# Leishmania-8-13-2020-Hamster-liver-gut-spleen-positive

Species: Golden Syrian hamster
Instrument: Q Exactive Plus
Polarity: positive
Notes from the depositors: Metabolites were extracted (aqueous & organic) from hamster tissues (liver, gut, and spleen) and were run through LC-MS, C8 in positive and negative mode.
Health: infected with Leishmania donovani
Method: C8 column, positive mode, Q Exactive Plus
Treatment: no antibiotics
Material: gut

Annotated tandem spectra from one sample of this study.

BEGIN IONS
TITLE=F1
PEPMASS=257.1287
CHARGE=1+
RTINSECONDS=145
257.1281 999 C15H17N2O2+ precursor
84.0812 967 C5H10N+
146.0600 480 C9H8NO+
56.0502 22
END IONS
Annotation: The ion is C15H17N2O2+. (p = 0.99)

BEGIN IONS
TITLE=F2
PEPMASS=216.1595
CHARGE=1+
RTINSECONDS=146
198.1489 999 C11H20NO2+
69.0705 255 C5H9+
135.1169 224 C10H15+
152.1433 156 C10H18N+
153.1274 119 C10H17O+
107.0858 97 C8H11+
93.0703 96 C7H9+
199.0450 92
170.1538 80 C10H20NO+
97.0653 64 C6H9O+
81.0704 56 C6H9+
67.0548 56 C5H7+
79.0549 56 C6H7+
95.0859 49 C7H11+
100.0761 46 C5H10NO+
180.1378 45 C11H18NO+
83.0860 45 C6H11+
111.1171 39
57.0706 36
163.1115 35
86.0605 33
170.0810 30
55.0550 27
114.0914 27
111.0808 26
199.1336 26
109.1013 24
121.1014 22
72.0812 20
83.0495 20
END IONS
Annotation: Likely formula C11H21NO3 ([M+H]+, ion C11H22NO3+). (p = 0.96)

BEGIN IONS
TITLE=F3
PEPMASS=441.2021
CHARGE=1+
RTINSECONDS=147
177.0546 999 C10H9O3+
145.0284 500 C9H5O2+
265.1543 320 C14H21N2O3+
117.0336 160 C8H5O+
441.2001 66 C24H29N2O6+ precursor
149.0597 62 C9H9O2+
291.1334 41 C15H19N2O4+
89.0390 38
248.1275 28 C14H18NO3+
72.0813 26
186.0553 23
END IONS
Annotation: C24H28N2O6, [M+H]+: Diferuloyl putrescine or an isomer (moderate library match). COc1cc(C=CC(=O)NCCCCNC(=O)C=Cc2ccc(O)c(OC)c2)ccc1O. (Benzenoids > Phenols)

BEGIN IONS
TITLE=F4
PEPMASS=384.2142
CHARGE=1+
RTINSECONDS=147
184.0733 999 C5H15NO4P+
104.1074 765 C5H14NO+
86.0969 600 C5H12N+
384.2131 357 C16H35NO7P+ precursor
125.0002 167 C2H6O4P+
70.0658 141 C4H8N+
366.2045 119 C16H33NO6P+
60.0815 111 C3H10N+
84.0814 88
120.0807 75
57.0705 73 C4H9+
110.0718 71
72.0814 62
201.1494 60 C11H21O3+
81.0706 50
98.9848 50 H4O4P+
188.8050 49
267.0448 47
323.0710 43
247.0158 40
END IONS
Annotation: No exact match. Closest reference: LPC 14:0 ([M]+ 468.3085), shifted by -84.0939 (-C6H12). Ion formula C16H35NO7P+. Suggests C6H12 fewer (shorter chain). Treat the relationship as a lead only.

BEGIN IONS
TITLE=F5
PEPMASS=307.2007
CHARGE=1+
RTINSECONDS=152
182.1176 999 C10H16NO2+
122.0966 726 C8H12N+
307.2012 265 C17H27N2O3+ precursor
247.1802 188 C15H23N2O+
164.1070 139 C10H14NO+
83.0860 117 C6H11+
55.0550 102 C4H7+
126.0915 77 C7H12NO+
289.1911 44 C17H25N2O2+
105.0704 25
136.1122 24
119.0856 21
108.0809 21
109.0889 20
END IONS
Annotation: Ion formula probably C17H27N2O3+. (p = 0.51)

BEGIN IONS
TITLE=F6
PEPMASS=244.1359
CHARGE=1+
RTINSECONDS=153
244.1362 999 C12H22NO2S+ precursor
93.0702 396 C7H9+
121.1012 300 C9H13+
81.0704 295 C6H9+
132.0114 281 C4H6NO2S+
79.0547 277 C6H7+
58.9957 231 C2H3S+
140.1433 223 C9H18N+
67.0548 216 C5H7+
86.0063 189 C3H4NS+
155.0887 185 C9H15S+
95.0858 176 C7H11+
55.0550 172 C4H7+
73.0112 160 C3H5S+
56.0502 113 C3H6N+
85.0111 111 C4H5S+
86.9904 107 C3H3OS+
82.0656 105 C5H8N+
99.0266 101 C5H7S+
226.1801 100
198.1311 98 C11H20NS+
227.1094 86 C12H19O2S+
76.0221 73 C2H6NS+
226.2155 71
88.0220 64 C3H6NS+
69.0705 59 C5H9+
123.1168 53 C9H15+
105.0009 51 C3H5O2S+
71.0861 50 C5H11+
70.0657 45 C4H8N+
87.0267 41 C4H7S+
113.0420 40 C6H9S+
83.0860 39 C6H11+
97.1014 39 C7H13+
88.0397 38 C3H6NO2+
107.0857 35 C8H11+
END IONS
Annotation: Likely formula C12H21NO2S ([M+H]+, ion C12H22NO2S+). Likely class: Carboxylic acids and derivatives. (p = 0.85).
Ranked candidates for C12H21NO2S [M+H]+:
  CCCCCC=CCC1NC(C(=O)O)CS1 (in silico) 0.17
  CC(C)=CCCC(C)C1NC(C(=O)O)CS1 0.04
  something else 0.79

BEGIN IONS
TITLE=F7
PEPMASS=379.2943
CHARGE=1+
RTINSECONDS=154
361.2841 999 C22H37N2O2+
379.2942 736 C22H39N2O3+ precursor
72.0813 520 C4H10N+
67.0548 259 C5H7+
81.0703 228 C6H9+
344.2574 214 C22H34NO2+
147.0804 115 C10H11O+
95.0858 90 C7H11+
69.0704 78 C5H9+
245.1896 72 C17H25O+
163.0751 71 C10H11O2+
175.0754 66 C11H11O2+
91.0546 65 C7H7+
70.0656 64 C4H8N+
290.2110 62 C18H28NO2+
109.1013 62 C8H13+
151.0752 60 C9H11O2+
105.0702 60 C8H9+
129.0698 60 C10H9+
273.1845 54
79.0546 53 C6H7+
119.0856 49 C9H11+
93.0702 49 C7H9+
55.0550 47 C4H7+
157.1009 46 C12H13+
171.1167 44 C13H15+
135.0805 44 C9H11O+
175.1113 44 C12H15O+
143.0854 41 C11H11+
161.0959 41 C11H13O+
109.0649 40 C7H9O+
255.1741 40
133.0647 39
117.0699 38
131.0855 37
227.1787 34
END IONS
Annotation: Likely formula C22H38N2O3 ([M+H]+, ion C22H39N2O3+). (p = 0.74)

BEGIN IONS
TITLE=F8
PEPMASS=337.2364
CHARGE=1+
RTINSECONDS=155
301.2157 999 C20H29O2+
177.0546 637 C10H9O3+
209.1326 604
67.0548 434 C5H7+
319.2301 385
91.0546 384 C7H7+
105.0703 352 C8H9+
145.0284 337 C9H5O2+
131.0854 326 C10H11+
93.0703 312 C7H9+
81.0704 311 C6H9+
129.0699 307 C10H9+
157.1012 305 C12H13+
79.0547 284 C6H7+
119.0857 279 C9H11+
145.1011 277 C11H13+
283.2052 263 C20H27O+
87.0445 256 C4H7O2+
171.1167 252 C13H15+
95.0859 234 C7H11+
133.1013 227 C10H13+
143.0856 221 C11H11+
117.0701 219 C9H9+
227.1426 203
265.2166 195 C17H29O2+
121.1015 179 C9H13+
183.1171 178 C14H15+
169.1005 171
107.0857 170 C8H11+
55.0549 160 C4H7+
117.0335 140 C8H5O+
69.0704 138 C5H9+
115.0392 134 C5H7O3+
159.1167 133 C12H15+
257.1906 133 C18H25O+
187.1119 131
END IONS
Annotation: The ion is C20H33O4+. (p = 0.92)
